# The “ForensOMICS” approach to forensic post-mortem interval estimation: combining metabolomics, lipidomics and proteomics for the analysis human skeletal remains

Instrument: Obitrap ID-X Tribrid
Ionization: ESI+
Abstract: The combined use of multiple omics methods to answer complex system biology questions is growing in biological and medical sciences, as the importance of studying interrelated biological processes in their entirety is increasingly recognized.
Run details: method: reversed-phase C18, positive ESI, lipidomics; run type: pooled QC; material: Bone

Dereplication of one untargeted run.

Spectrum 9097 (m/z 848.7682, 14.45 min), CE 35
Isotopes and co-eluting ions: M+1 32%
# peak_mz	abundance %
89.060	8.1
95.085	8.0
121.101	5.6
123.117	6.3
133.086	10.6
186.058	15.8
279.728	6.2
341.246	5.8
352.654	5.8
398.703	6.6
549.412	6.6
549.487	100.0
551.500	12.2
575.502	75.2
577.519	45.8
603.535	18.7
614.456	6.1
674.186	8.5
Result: Level 3: TG 50:2 | C53H98O6 | [M+NH4]+.

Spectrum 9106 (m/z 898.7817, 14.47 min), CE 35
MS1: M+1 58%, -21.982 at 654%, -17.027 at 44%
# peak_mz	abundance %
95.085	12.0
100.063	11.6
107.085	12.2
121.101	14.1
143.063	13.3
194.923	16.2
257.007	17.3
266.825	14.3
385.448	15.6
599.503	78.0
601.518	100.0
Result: Main product ions: 601.518 C39H69O4+, 599.503 C39H67O4+, 121.101 C9H13+. C57H104NO6+; most likely C57H100O6 as [M+NH4]+. No structure assigned. Likely class: Glycerolipids. Confidence 0.93.

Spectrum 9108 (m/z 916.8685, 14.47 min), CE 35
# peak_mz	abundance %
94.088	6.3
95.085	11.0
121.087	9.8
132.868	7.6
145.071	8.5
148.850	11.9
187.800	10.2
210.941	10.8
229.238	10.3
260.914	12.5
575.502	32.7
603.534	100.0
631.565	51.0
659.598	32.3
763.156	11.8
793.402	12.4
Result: Fragments: 631.565 C41H75O4+, 603.534 C39H71O4+. C59H114NO5+; most likely C59H110O5 as [M+NH4]+. No structure assigned. Likely class: Glycerolipids. Confidence 0.94.

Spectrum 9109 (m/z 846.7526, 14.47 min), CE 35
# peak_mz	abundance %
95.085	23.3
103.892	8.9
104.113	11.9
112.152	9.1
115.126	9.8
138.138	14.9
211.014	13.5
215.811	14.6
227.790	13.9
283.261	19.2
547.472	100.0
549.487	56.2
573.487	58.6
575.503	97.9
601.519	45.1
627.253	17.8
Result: Fragments: 575.503 C37H67O4+, 573.487 C37H65O4+, 549.487 C35H65O4+, 547.472 C35H63O4+. [M+NH4]+ of TG 50:3, C53H96O6 (rule-based lipid annotation).

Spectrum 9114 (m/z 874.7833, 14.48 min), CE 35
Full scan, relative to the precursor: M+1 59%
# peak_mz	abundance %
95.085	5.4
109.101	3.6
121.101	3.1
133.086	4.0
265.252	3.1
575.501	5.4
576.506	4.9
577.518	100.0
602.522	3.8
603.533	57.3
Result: Fragment formulas: 603.533 C39H71O4+, 577.518 C37H69O4+, 575.501 C37H67O4+, 95.085 C7H11+. triacylglycerol; TG 52:3; C55H100O6; [M+NH4]+.

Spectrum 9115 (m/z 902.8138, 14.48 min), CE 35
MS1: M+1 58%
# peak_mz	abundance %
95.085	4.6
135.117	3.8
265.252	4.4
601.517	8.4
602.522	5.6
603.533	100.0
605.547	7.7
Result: Assigned ions: 605.547 C39H73O4+, 603.533 C39H71O4+, 601.517 C39H69O4+, 265.252 C18H33O+, 95.085 C7H11+. triacylglycerol; TG 54:3; C57H104O6; [M+NH4]+. Sum composition; the individual chains are not resolved.

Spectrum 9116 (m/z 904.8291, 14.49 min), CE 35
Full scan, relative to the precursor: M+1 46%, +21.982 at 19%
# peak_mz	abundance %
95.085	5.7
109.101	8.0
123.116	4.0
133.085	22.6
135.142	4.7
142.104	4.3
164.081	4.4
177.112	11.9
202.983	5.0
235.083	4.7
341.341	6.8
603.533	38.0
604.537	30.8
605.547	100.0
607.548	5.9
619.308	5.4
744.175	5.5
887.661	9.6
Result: Main product ions: 605.547 C39H73O4+, 603.533 C39H71O4+, 109.101 C8H13+. Level 3: TG 54:2 | C57H106O6 | [M+NH4]+.

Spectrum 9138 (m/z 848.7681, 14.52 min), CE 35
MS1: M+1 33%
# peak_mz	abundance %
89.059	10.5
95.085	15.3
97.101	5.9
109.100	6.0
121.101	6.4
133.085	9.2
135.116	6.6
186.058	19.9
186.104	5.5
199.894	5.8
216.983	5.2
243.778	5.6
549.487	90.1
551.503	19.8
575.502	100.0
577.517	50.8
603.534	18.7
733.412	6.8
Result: Fragment formulas: 575.502 C37H67O4+, 549.487 C35H65O4+. triacylglycerol; TG 50:2; C53H98O6; [M+NH4]+.

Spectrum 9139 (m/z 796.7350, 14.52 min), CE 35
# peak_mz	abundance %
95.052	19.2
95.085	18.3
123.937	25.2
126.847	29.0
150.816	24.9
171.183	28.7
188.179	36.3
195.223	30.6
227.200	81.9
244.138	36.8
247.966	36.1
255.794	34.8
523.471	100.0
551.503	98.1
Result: Main product ions: 551.503 C35H67O4+, 523.471 C33H63O4+, 227.200 C14H27O2+, 95.085 C7H11+. Lipid: TG 46:0 (C49H94O6, [M+NH4]+).

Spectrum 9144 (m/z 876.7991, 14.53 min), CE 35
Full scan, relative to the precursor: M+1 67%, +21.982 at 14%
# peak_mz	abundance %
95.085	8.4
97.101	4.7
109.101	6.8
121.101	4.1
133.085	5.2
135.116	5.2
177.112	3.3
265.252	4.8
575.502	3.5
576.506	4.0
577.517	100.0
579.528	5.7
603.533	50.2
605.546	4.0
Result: Peaks explained: 603.533 C39H71O4+, 577.517 C37H69O4+. triacylglycerol; TG 52:2; C55H102O6; [M+NH4]+.

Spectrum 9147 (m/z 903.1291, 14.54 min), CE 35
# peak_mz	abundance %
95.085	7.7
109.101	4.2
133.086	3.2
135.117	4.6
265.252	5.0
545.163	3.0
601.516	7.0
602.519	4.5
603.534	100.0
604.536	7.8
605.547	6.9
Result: Unassigned.

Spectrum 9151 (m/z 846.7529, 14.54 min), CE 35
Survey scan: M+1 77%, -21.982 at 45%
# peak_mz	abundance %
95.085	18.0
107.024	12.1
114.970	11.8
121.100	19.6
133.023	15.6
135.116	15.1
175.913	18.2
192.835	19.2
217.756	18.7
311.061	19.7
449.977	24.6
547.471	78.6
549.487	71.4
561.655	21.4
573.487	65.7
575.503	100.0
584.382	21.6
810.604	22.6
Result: Fragment formulas: 575.503 C37H67O4+, 573.487 C37H65O4+, 549.487 C35H65O4+, 547.471 C35H63O4+, 121.100 C9H13+, 95.085 C7H11+. [M+NH4]+ of TG 50:3, C53H96O6 (rule-based lipid annotation).

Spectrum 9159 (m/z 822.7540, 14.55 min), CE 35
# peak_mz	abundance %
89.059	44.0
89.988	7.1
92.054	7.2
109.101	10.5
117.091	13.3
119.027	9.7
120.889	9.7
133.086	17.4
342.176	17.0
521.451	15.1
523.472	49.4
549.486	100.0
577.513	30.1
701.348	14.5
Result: Peaks explained: 549.486 C35H65O4+, 523.472 C33H63O4+, 117.091 C6H13O2+. C51H100NO6+; most likely C51H96O6 as [M+NH4]+. No structure assigned. Likely class: Glycerolipids. Confidence 0.95.

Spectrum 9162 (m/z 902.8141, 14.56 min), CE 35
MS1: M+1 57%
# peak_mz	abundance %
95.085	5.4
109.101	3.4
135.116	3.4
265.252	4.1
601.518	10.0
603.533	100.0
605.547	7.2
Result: Fragments: 605.547 C39H73O4+, 603.533 C39H71O4+, 601.518 C39H69O4+, 95.085 C7H11+. Lipid: TG 54:3 (C57H104O6, [M+NH4]+).

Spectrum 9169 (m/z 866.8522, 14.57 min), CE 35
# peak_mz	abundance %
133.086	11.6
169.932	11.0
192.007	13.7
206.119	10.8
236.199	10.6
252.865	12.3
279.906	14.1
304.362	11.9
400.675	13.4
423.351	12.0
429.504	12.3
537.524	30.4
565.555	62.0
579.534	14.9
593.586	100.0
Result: Fragment formulas: 593.586 C39H77O3+, 565.555 C37H73O3+, 537.524 C35H69O3+, 236.199 C15H26NO+. Tentative composition C55H112NO5+.

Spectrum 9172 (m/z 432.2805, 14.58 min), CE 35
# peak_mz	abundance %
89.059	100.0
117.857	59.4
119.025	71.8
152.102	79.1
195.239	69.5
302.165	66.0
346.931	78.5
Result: No confident match or formula.

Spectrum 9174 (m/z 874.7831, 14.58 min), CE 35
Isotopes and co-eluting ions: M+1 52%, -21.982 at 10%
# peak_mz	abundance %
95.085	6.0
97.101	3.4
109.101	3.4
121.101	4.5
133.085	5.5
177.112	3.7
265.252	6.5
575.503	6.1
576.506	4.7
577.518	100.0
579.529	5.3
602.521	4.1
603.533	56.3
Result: Main product ions: 603.533 C39H71O4+, 577.518 C37H69O4+. [M+NH4]+ of TG 52:3, C55H100O6 (rule-based lipid annotation).

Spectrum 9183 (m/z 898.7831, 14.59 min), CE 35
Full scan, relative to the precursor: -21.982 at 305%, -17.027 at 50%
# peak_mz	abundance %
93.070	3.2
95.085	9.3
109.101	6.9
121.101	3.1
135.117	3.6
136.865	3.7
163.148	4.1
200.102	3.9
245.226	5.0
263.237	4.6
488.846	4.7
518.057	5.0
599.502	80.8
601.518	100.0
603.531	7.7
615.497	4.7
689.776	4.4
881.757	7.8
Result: Fragments: 881.757 C57H101O6+, 601.518 C39H69O4+, 599.502 C39H67O4+, 95.085 C7H11+. C57H104NO6+; most likely C57H100O6 as [M+NH4]+. No structure assigned. Likely class: Glycerolipids. Confidence 0.98.

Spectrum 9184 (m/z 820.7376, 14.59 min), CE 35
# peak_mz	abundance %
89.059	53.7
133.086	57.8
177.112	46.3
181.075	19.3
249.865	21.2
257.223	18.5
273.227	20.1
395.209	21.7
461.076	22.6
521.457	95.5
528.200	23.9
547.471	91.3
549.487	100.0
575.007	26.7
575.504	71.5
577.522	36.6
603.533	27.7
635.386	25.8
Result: Peaks explained: 575.504 C37H67O4+, 549.487 C35H65O4+, 547.471 C35H63O4+. The ion is C51H98NO6+. Likely class: Glycerolipids. Confidence 0.99.

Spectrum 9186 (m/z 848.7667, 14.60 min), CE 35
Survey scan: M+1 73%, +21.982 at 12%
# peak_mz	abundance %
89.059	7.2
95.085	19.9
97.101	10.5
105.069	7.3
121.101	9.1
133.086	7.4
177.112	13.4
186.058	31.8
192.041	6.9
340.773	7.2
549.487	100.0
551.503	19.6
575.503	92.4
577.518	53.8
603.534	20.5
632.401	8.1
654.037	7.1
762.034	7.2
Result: Peaks explained: 603.534 C39H71O4+, 577.518 C37H69O4+, 575.503 C37H67O4+, 549.487 C35H65O4+. Level 3: TG 50:2 | C53H98O6 | [M+NH4]+.

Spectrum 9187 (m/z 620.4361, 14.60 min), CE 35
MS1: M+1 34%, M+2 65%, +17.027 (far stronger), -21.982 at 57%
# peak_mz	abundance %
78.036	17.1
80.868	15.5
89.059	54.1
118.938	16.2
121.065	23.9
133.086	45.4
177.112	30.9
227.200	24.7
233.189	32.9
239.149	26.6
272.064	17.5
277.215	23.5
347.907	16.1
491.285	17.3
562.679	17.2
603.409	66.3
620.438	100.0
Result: Fragment formulas: 603.409 C32H59O10+, 89.059 C4H9O2+. C32H62NO10+; most likely C32H58O10 as [M+NH4]+. No structure assigned. Confidence 0.94.
Ranked candidates for C32H58O10 [M+NH4]+: Igepal CA, CC(C)(C)CC(C)(C)c1ccc(OCCOCCOCCOCCOCCOCCOCCOCCOCCO)cc1 0.29; CCCCCCCCc1ccc(OCCOCCOCCOCCOCCOCCOCCOCCOCCO)cc1 0.17; CCCCCCCCc1ccccc1OCCOCCOCCOCCOCCOCCOCCOCCOCCO 0.03; none of these 0.51

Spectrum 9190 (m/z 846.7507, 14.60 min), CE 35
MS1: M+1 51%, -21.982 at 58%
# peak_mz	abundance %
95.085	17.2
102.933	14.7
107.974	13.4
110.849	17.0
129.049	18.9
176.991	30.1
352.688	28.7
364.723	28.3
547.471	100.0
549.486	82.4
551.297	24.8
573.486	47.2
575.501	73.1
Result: Main product ions: 575.501 C37H67O4+, 573.486 C37H65O4+, 549.486 C35H65O4+, 547.471 C35H63O4+, 95.085 C7H11+. Level 3: TG 50:3 | C53H96O6 | [M+NH4]+.

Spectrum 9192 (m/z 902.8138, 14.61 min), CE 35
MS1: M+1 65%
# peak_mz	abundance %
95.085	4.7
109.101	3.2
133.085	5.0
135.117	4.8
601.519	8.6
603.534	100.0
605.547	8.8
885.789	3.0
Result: Fragment formulas: 605.547 C39H73O4+, 603.534 C39H71O4+, 601.519 C39H69O4+, 135.117 C10H15+, 95.085 C7H11+. Level 3: TG 54:3 | C57H104O6 | [M+NH4]+. Only the total of carbons and double bonds is known.

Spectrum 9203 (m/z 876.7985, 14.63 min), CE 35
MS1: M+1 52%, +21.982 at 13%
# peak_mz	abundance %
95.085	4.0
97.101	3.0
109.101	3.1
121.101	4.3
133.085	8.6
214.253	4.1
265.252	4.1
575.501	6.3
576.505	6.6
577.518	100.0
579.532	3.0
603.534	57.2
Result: Fragments: 603.534 C39H71O4+, 577.518 C37H69O4+. triacylglycerol; TG 52:2; C55H102O6; [M+NH4]+.

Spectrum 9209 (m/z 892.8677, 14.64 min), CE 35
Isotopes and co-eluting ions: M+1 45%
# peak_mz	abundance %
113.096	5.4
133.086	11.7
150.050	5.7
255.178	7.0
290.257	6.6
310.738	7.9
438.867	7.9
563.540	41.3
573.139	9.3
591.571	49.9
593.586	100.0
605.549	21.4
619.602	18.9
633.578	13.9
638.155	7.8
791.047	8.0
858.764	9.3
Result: Fragments: 593.586 C39H77O3+, 591.571 C39H75O3+. Tentative composition C57H114NO5+.

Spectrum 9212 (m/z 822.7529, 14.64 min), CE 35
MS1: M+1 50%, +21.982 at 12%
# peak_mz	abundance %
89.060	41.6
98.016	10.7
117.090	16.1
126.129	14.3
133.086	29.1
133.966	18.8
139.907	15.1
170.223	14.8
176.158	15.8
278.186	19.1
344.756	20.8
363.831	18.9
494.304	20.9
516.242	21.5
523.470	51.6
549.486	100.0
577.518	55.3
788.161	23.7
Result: Peaks explained: 577.518 C37H69O4+, 549.486 C35H65O4+, 523.470 C33H63O4+, 117.090 C6H13O2+. The ion is C51H100NO6+. Likely class: Glycerolipids. Confidence 1.00.

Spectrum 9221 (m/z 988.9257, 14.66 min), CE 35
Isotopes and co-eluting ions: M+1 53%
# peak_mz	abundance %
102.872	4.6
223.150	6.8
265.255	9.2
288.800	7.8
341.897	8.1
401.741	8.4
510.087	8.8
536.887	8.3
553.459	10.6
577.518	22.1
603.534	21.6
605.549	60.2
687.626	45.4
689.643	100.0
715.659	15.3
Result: Fragment formulas: 689.643 C45H85O4+, 687.626 C45H83O4+, 605.549 C39H73O4+, 577.518 C37H69O4+. Lipid: TG 60:2 (C63H118O6, [M+NH4]+).

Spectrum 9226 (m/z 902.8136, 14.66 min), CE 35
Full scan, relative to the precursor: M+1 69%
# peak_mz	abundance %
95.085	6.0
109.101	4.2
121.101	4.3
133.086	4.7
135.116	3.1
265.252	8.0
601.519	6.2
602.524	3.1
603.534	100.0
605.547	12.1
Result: Peaks explained: 605.547 C39H73O4+, 603.534 C39H71O4+, 601.519 C39H69O4+, 265.252 C18H33O+, 121.101 C9H13+, 95.085 C7H11+. triacylglycerol; TG 54:3; C57H104O6; [M+NH4]+.

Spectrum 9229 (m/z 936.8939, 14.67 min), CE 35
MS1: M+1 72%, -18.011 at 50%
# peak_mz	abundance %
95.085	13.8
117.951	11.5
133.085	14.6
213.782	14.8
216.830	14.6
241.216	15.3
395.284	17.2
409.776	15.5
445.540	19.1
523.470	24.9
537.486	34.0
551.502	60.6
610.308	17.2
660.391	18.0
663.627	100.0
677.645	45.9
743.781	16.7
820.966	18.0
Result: Peaks explained: 677.645 C44H85O4+, 663.627 C43H83O4+, 551.502 C35H67O4+. [M+NH4]+ of TG 56:0, C59H114O6 (rule-based lipid annotation).
